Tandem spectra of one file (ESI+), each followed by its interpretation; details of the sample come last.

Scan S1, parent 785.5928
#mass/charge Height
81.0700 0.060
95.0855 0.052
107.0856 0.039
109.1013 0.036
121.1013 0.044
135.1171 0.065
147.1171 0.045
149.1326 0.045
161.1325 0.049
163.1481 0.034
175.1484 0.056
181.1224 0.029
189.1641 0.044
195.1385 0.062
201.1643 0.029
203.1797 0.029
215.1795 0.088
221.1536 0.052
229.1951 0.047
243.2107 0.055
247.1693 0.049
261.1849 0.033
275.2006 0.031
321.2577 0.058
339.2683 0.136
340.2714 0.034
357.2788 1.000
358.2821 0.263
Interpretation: Ion formula C48H81O8+; adduct and structure open. (p = 1.00). Retention 5.0 min.
Fragment ions: 81.0700: C6H9+ | 95.0855: C7H11+ | 121.1013: C9H13+ | 135.1171: C10H15+ | 147.1171: C11H15+ | 149.1326: C11H17+ | 161.1325: C12H17+ | 175.1484: C13H19+ | 189.1641: C14H21+ | 195.1385: C12H19O2+ | 215.1795: C16H23+ | 221.1536: C14H21O2+ | 229.1951: C17H25+ | 243.2107: C18H27+ | 247.1693: C16H23O2+ | 321.2577: C24H33+ | 339.2683: C24H35O+ | 357.2788: C24H37O2+
Ranked candidates for C24H40O4 [2M+H]+: Deoxycholic acid, CC(CCC(=O)O)C1CCC2C3CCC4CC(O)CCC4(C)C3CC(O)C12C 30% | ChenoDeoxyCholic acid, CC(CCC(=O)O)C1CCC2C3C(O)CC4CC(O)CCC4(C)C3CCC12C 13% | Hyodeoxycholic acid, CC(CCC(=O)O)C1CCC2C3CC(O)C4CC(O)CCC4(C)C3CCC12C 5% | CC(CCC(=O)O)C1CCC2C3CCC4CC(O)CCC4(C)C3C(O)CC12C 4% | 1beta,3alpha-Dihydroxy-5beta-cholan-24-oic Acid, CC(CCC(=O)O)C1CCC2C3CCC4CC(O)CC(O)C4(C)C3CCC12C 3% | none of these 45%

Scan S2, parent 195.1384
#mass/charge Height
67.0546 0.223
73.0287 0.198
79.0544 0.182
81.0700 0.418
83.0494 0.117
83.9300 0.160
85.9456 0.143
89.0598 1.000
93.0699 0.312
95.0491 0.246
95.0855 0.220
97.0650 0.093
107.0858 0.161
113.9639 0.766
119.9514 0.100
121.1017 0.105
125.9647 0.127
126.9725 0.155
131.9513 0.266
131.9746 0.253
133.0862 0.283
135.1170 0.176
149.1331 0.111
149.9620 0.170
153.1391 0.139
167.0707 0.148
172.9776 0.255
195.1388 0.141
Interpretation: Ion formula C12H19O2+; adduct and structure open. (p = 1.00). Retention 4.9 min.
Fragment ions: 67.0546: C5H7+ | 73.0287: C3H5O2+ | 79.0544: C6H7+ | 81.0700: C6H9+ | 83.0494: C5H7O+ | 93.0699: C7H9+ | 95.0491: C6H7O+ | 95.0855: C7H11+ | 97.0650: C6H9O+ loss of C6H10O | 107.0858: C8H11+ loss of C4H8O2 | 121.1017: C9H13+ loss of C3H6O2 | 135.1170: C10H15+ loss of C2H4O2 | 149.1331: C11H17+ loss of CH2O2 | 195.1388: precursor

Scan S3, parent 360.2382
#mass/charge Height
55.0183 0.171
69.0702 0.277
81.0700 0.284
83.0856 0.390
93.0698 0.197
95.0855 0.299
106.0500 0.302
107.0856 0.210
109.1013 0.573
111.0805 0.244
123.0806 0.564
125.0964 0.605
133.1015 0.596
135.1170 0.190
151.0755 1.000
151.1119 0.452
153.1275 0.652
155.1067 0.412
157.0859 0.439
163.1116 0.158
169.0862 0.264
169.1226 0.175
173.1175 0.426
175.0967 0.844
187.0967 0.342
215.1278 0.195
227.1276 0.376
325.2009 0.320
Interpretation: Ion formula C18H34NO6+; adduct and structure open. (p = 0.95). Retention 5.0 min.
Fragment ions: 55.0183: C3H3O+ | 69.0702: C5H9+ | 81.0700: C6H9+ | 83.0856: C6H11+ | 93.0698: C7H9+ | 95.0855: C7H11+ | 107.0856: C8H11+ | 109.1013: C8H13+ | 111.0805: C7H11O+ | 123.0806: C8H11O+ | 125.0964: C8H13O+ | 133.1015: C10H13+ | 135.1170: C10H15+ | 151.0755: C9H11O2+ | 151.1119: C10H15O+ | 153.1275: C10H17O+ | 155.1067: C9H15O2+ | 157.0859: C8H13O3+ | 163.1116: C11H15O+ | 169.0862: C9H13O3+ | 169.1226: C10H17O2+ | 173.1175: C9H17O3+ | 175.0967: C8H15O4+ | 187.0967: C9H15O4+ | 215.1278: C11H19O4+ | 227.1276: C12H19O4+ | 325.2009: C18H29O5+ loss of H2O + NH3

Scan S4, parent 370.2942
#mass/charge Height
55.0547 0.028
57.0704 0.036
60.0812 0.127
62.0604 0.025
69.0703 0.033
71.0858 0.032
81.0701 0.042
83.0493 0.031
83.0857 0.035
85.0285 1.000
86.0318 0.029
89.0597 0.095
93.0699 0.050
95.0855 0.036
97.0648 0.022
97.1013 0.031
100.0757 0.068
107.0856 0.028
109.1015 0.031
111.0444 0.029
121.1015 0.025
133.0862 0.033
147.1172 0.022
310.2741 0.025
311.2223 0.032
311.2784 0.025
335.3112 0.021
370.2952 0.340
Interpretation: Level 3: CAR 14:1 | C21H39NO4 | [M+H]+. Retention 4.9 min.
Fragment ions: 60.0812: C3H10N+ | 81.0701: C6H9+ | 85.0285: C4H5O2+ | 93.0699: C7H9+ | 100.0757: C5H10NO+ | 370.2952: precursor

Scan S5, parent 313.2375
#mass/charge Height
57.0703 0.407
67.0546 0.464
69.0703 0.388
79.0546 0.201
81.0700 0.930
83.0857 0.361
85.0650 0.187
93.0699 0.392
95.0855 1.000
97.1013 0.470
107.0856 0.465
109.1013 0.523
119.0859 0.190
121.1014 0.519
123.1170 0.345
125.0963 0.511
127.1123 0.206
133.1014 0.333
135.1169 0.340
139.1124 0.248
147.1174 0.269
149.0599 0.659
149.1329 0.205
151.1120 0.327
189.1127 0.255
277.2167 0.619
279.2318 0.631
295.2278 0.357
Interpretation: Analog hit: FA 18:2;O | [M+H]+ | delta +15.9949 | +O. That gives C18H32O4 ([M+H]+). The formula is firmer than the structure. Retention 4.9 min.
Fragment ions: 57.0703: C4H9+ | 67.0546: C5H7+ | 69.0703: C5H9+ | 79.0546: C6H7+ | 81.0700: C6H9+ | 83.0857: C6H11+ | 85.0650: C5H9O+ | 93.0699: C7H9+ | 95.0855: C7H11+ | 97.1013: C7H13+ | 107.0856: C8H11+ | 109.1013: C8H13+ | 119.0859: C9H11+ | 121.1014: C9H13+ | 123.1170: C9H15+ | 125.0963: C8H13O+ | 127.1123: C8H15O+ | 133.1014: C10H13+ | 135.1169: C10H15+ | 139.1124: C9H15O+ | 147.1174: C11H15+ | 149.1329: C11H17+ | 151.1120: C10H15O+ | 189.1127: C9H17O4+ | 277.2167: C18H29O2+ loss of 2 H2O | 295.2278: C18H31O3+ loss of H2O

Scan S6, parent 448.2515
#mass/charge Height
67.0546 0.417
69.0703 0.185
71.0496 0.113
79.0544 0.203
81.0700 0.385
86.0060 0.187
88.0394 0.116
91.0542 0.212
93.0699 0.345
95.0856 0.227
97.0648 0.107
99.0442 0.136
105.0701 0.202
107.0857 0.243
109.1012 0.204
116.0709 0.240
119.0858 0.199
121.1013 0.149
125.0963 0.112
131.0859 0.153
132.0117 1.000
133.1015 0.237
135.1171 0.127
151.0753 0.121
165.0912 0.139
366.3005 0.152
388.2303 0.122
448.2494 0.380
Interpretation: Ion C25H38NO4S+; neutral C25H37NO4S, RDBE 8; structure open. Retention 4.9 min.
Fragment ions: 67.0546: C5H7+ | 69.0703: C5H9+ | 71.0496: C4H7O+ | 79.0544: C6H7+ | 81.0700: C6H9+ | 86.0060: C3H4NS+ | 88.0394: C3H6NO2+ | 91.0542: C7H7+ | 93.0699: C7H9+ | 95.0856: C7H11+ | 97.0648: C6H9O+ | 99.0442: C5H7O2+ | 105.0701: C8H9+ | 107.0857: C8H11+ | 109.1012: C8H13+ | 116.0709: C5H10NO2+ | 119.0858: C9H11+ | 121.1013: C9H13+ | 125.0963: C8H13O+ | 131.0859: C10H11+ | 132.0117: C4H6NO2S+ | 133.1015: C10H13+ | 135.1171: C10H15+ | 151.0753: C9H11O2+ | 165.0912: C10H13O2+ | 388.2303: C23H34NO2S+ loss of C2H4O2 | 448.2494: precursor

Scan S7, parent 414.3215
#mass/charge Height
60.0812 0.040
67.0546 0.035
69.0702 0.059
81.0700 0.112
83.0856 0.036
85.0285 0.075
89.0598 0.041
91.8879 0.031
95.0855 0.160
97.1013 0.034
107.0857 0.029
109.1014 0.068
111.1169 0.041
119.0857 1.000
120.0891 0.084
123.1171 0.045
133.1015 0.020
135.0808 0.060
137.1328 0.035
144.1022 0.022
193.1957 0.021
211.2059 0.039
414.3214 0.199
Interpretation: Ion formula C23H44NO5+; adduct and structure open. (p = 1.00). Retention 4.9 min.
Fragment ions: 60.0812: C3H10N+ | 69.0702: C5H9+ | 81.0700: C6H9+ | 85.0285: C4H5O2+ | 95.0855: C7H11+ | 109.1014: C8H13+ | 111.1169: C8H15+ | 119.0857: C9H11+ | 123.1171: C9H15+ | 135.0808: C9H11O+ | 414.3214: precursor

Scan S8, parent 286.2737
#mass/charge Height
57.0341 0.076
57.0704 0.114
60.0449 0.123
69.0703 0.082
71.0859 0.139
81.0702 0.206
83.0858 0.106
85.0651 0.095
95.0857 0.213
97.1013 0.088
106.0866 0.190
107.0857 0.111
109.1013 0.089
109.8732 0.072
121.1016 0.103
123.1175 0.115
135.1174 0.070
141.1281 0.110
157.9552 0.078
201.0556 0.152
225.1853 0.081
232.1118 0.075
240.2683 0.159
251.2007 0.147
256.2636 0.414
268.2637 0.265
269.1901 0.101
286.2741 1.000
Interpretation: Ion formula probably C17H36NO2+. (p = 0.89). Retention 4.9 min.
Fragment ions: 57.0341: C3H5O+ | 57.0704: C4H9+ | 60.0449: C2H6NO+ | 69.0703: C5H9+ | 71.0859: C5H11+ | 81.0702: C6H9+ | 83.0858: C6H11+ | 85.0651: C5H9O+ | 95.0857: C7H11+ | 97.1013: C7H13+ | 106.0866: C4H12NO2+ | 107.0857: C8H11+ | 109.1013: C8H13+ | 121.1016: C9H13+ | 123.1175: C9H15+ | 135.1174: C10H15+ | 141.1281: C9H17O+ | 240.2683: C16H34N+ loss of CH2O2 | 256.2636: C16H34NO+ loss of CH2O | 268.2637: C17H34NO+ loss of H2O | 286.2741: precursor

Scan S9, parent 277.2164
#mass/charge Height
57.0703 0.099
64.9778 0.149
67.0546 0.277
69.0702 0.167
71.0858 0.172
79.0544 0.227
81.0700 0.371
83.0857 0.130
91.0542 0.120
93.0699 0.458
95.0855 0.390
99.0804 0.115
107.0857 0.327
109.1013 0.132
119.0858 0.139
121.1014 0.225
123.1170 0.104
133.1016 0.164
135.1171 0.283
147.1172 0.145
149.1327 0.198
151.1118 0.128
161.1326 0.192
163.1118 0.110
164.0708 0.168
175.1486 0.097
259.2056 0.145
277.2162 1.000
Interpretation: Ion formula C18H29O2+; adduct and structure open. (p = 1.00). Retention 4.9 min.
Fragment ions: 57.0703: C4H9+ | 67.0546: C5H7+ | 69.0702: C5H9+ | 71.0858: C5H11+ | 79.0544: C6H7+ | 81.0700: C6H9+ | 83.0857: C6H11+ | 91.0542: C7H7+ | 93.0699: C7H9+ | 95.0855: C7H11+ | 99.0804: C6H11O+ | 107.0857: C8H11+ | 109.1013: C8H13+ | 119.0858: C9H11+ | 121.1014: C9H13+ | 123.1170: C9H15+ | 133.1016: C10H13+ | 135.1171: C10H15+ | 147.1172: C11H15+ | 149.1327: C11H17+ | 151.1118: C10H15O+ | 161.1326: C12H17+ | 163.1118: C11H15O+ | 175.1486: C13H19+ | 259.2056: C18H27O+ loss of H2O | 277.2162: precursor

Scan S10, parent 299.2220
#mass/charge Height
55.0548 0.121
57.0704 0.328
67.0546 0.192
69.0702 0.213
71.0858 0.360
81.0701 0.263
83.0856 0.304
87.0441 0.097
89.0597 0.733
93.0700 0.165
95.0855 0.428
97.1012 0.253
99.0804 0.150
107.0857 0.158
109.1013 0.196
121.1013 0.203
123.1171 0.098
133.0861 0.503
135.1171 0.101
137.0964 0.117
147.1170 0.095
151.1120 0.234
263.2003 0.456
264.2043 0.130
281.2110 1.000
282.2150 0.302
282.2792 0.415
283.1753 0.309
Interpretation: Likely formula C17H30O4 ([M+H]+, ion C17H31O4+). (p = 0.98). Retention 4.9 min.
Fragment ions: 55.0548: C4H7+ | 57.0704: C4H9+ | 67.0546: C5H7+ | 69.0702: C5H9+ | 71.0858: C5H11+ | 81.0701: C6H9+ | 83.0856: C6H11+ | 87.0441: C4H7O2+ | 93.0700: C7H9+ | 95.0855: C7H11+ | 97.1012: C7H13+ | 99.0804: C6H11O+ | 107.0857: C8H11+ | 109.1013: C8H13+ | 121.1013: C9H13+ | 123.1171: C9H15+ | 135.1171: C10H15+ | 137.0964: C9H13O+ | 147.1170: C11H15+ | 151.1120: C10H15O+ | 263.2003: C17H27O2+ loss of 2 H2O | 281.2110: C17H29O3+ loss of H2O

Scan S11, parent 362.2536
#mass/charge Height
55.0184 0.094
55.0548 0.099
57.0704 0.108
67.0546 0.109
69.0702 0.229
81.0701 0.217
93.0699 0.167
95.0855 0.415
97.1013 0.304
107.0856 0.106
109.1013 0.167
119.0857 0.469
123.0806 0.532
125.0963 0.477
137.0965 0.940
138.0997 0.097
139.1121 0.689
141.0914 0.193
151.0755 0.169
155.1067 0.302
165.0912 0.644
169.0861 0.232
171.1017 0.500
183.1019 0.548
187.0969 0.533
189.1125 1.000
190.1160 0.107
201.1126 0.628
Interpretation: Ion formula C18H36NO6+; adduct and structure open. (p = 1.00). Retention 4.9 min.
Fragment ions: 55.0184: C3H3O+ | 55.0548: C4H7+ | 57.0704: C4H9+ | 67.0546: C5H7+ | 69.0702: C5H9+ | 81.0701: C6H9+ | 93.0699: C7H9+ | 95.0855: C7H11+ | 97.1013: C7H13+ | 107.0856: C8H11+ | 109.1013: C8H13+ | 119.0857: C9H11+ | 123.0806: C8H11O+ | 125.0963: C8H13O+ | 137.0965: C9H13O+ | 139.1121: C9H15O+ | 141.0914: C8H13O2+ | 151.0755: C9H11O2+ | 155.1067: C9H15O2+ | 165.0912: C10H13O2+ | 169.0861: C9H13O3+ | 171.1017: C9H15O3+ | 183.1019: C10H15O3+ | 187.0969: C9H15O4+ | 189.1125: C9H17O4+ | 201.1126: C10H17O4+

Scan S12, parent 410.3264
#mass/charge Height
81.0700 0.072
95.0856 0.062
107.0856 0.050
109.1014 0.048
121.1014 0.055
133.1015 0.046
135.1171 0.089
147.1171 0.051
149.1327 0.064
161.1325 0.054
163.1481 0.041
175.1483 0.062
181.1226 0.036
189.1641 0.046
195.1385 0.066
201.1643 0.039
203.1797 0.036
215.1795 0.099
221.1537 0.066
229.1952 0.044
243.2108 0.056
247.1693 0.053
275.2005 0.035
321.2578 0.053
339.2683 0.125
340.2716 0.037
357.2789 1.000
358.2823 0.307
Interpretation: C24H40O4, seen as [M+NH4]+. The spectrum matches Deoxycholic acid, CC(CCC(=O)O)C1CCC2C3CCC4CC(O)CCC4(C)C3CC(O)C12C (MSI level 2). Alternative with the same formula: ChenoDeoxyCholic acid (CC(CCC(=O)O)C1CCC2C3C(O)CC4CC(O)CCC4(C)C3CCC12C). Retention 5.0 min.
Fragment ions: 81.0700: C6H9+ | 95.0856: C7H11+ | 107.0856: C8H11+ | 109.1014: C8H13+ | 121.1014: C9H13+ | 133.1015: C10H13+ | 135.1171: C10H15+ | 147.1171: C11H15+ | 149.1327: C11H17+ | 161.1325: C12H17+ | 163.1481: C12H19+ | 175.1483: C13H19+ | 181.1226: C11H17O2+ | 189.1641: C14H21+ | 195.1385: C12H19O2+ | 201.1643: C15H21+ | 215.1795: C16H23+ | 221.1537: C14H21O2+ | 321.2578: C24H33+ loss of H11NO4 | 339.2683: C24H35O+ loss of H9NO3 | 357.2789: C24H37O2+ loss of 2 H2O + NH3

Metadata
Organism or sample type: Homo sapiens
Instrument: Q Exactive
Study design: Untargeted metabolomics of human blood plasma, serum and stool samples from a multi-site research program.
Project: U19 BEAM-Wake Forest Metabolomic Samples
